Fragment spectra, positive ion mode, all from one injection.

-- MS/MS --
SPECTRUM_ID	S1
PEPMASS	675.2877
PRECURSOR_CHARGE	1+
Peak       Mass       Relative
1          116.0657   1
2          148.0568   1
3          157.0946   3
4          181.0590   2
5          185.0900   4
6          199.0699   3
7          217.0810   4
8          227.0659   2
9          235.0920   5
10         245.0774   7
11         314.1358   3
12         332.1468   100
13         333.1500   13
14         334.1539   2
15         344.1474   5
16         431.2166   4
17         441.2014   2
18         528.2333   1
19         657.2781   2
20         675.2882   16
Likely formula C27H42N6O14 ([M+H]+, ion C27H43N6O14+). Retention time: 65 s.
Candidates for C27H42N6O14 [M+H]+, with the chance of each: CC(C)C(NC(=O)C(CC(=O)O)NC(=O)C(N)CCC(=O)O)C(=O)N1CCCC1C(=O)NC(CO)C(=O)NC(CCC(=O)O)C(=O)O (in silico) (0.11); CC(C)C(NC(=O)C(CCC(=O)O)NC(=O)C(N)CC(=O)O)C(=O)N1CCCC1C(=O)NC(CO)C(=O)NC(CCC(=O)O)C(=O)O (in silico) (0.04); other (0.85)

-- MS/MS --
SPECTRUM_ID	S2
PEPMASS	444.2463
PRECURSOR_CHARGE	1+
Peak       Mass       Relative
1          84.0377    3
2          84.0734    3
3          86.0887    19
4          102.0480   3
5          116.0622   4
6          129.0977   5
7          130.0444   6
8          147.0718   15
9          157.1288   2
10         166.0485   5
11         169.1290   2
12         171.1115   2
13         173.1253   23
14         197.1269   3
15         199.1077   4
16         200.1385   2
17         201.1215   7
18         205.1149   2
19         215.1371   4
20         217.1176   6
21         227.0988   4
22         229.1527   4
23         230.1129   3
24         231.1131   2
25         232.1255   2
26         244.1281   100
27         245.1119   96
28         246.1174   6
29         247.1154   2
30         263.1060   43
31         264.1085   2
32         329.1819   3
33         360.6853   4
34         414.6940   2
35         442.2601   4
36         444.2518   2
Likely formula C19H33N5O7 ([M+H]+, ion C19H34N5O7+). Retention time: 74 s.
Annotated peaks: 166.0485: C8H8NO3+; 199.1077: C9H15N2O3+; 217.1176: C9H17N2O4+; 227.0988: C5H15N4O6+; 244.1281: C10H18N3O4+; 245.1119: C10H17N2O5+

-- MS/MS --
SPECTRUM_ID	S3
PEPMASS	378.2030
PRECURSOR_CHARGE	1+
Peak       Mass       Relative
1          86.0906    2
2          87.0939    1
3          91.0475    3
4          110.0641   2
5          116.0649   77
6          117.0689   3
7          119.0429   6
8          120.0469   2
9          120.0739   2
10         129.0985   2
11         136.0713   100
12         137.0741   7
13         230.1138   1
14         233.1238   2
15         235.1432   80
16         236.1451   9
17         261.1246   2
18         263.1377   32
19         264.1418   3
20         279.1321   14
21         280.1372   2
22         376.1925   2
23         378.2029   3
Likely formula C19H27N3O5 ([M+H]+, ion C19H28N3O5+). Retention time: 76 s.
Annotated peaks: 136.0713: C3H10N3O3+; 235.1432: C13H19N2O2+; 263.1377: C14H19N2O3+; 279.1321: C14H19N2O4+; 378.2029: C19H28N3O5+ (precursor)
Candidates for C19H27N3O5 [M+H]+, with the chance of each: Tyr-Val-Pro, CC(C)C(NC(=O)C(N)Cc1ccc(O)cc1)C(=O)N1CCCC1C(=O)O (0.15); Val-Tyr-Pro, CC(C)C(N)C(=O)NC(Cc1ccc(O)cc1)C(=O)N1CCCC1C(=O)O (0.07); other (0.78)

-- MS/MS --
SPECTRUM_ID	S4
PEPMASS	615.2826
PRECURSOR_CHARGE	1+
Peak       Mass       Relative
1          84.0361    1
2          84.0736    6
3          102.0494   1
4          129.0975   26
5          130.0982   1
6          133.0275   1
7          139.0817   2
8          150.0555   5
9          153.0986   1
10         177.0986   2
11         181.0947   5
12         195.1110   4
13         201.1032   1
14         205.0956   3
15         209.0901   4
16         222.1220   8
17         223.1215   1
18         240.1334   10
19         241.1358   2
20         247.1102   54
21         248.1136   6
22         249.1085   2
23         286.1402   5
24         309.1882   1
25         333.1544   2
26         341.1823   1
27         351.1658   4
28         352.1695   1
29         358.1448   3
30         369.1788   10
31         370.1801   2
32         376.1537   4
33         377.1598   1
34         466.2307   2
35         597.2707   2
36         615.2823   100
Likely formula C26H42N6O9S ([M+H]+, ion C26H43N6O9S+). Retention time: 77 s.
Annotated peaks: 150.0555: C8H8NO2+; 205.0956: C11H13N2O2+; 222.1220: C11H16N3O2+; 240.1334: C11H18N3O3+; 597.2707: C26H41N6O8S+; 615.2823: C26H43N6O9S+ (precursor)
Candidates for C26H42N6O9S [M+H]+, with the chance of each: CSCCC(NC(=O)C1CCCN1C(=O)C(CCC(=O)O)NC(=O)C(CCCCN)NC(=O)C1CCC(=O)N1)C(=O)O (in silico) (0.23); other (0.77)

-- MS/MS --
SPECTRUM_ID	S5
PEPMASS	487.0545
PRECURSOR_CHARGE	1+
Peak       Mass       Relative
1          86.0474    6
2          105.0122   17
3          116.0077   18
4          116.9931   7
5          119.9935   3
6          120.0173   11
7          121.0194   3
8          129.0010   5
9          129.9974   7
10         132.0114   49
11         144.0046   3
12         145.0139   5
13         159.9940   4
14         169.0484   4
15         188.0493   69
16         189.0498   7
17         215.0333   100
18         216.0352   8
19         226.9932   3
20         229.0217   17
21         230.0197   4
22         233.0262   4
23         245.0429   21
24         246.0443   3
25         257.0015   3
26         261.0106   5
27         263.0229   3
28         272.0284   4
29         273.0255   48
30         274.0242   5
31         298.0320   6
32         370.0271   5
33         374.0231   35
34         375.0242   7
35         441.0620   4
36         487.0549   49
Level 4: C18H8F2N8O7 | [M+H]+. Retention time: 177 s.
Annotated peaks: 116.9931: C2HN2O4+; 487.0549: C18H9F2N8O7+ (precursor)

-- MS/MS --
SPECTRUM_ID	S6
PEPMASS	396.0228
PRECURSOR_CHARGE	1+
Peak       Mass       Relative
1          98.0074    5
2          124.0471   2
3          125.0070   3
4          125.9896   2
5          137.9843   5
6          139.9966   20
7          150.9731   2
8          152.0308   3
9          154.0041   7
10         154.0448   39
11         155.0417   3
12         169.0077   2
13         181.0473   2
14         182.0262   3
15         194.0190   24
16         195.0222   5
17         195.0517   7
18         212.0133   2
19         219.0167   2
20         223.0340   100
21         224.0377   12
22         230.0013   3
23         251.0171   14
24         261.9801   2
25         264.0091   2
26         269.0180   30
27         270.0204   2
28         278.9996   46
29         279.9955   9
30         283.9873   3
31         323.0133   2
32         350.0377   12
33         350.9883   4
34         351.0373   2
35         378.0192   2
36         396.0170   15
Formula C16H8F3N3O4S ([M+H]+), rings plus double bonds: 13. No structure assigned. Retention time: 180 s.
Annotated peaks: 137.9843: C2H4NO4S+; 350.0377: C15H7F3N3O4+

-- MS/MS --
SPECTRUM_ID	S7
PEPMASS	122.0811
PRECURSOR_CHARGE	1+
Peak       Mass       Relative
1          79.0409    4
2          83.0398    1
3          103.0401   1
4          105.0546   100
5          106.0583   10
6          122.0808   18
The ion is C4H12NO3+. Retention time: 533 s.
Annotated peaks: 105.0546: C4H9O3+; 122.0808: C4H12NO3+ (precursor)

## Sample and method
Study organism: Homo sapiens
Instrument: maXis
Sample metadata: extract: SPE, 100% methanol elution; strain: Staphylococcus epidermidis NIH05001; material: culture supernatant; method: C18 reverse phase, positive ESI, maXis Impact HD; medium: tryptic soy broth; setting: aerobic
Title: HMP cultures full set
Keywords: bacteria, cultures, gut
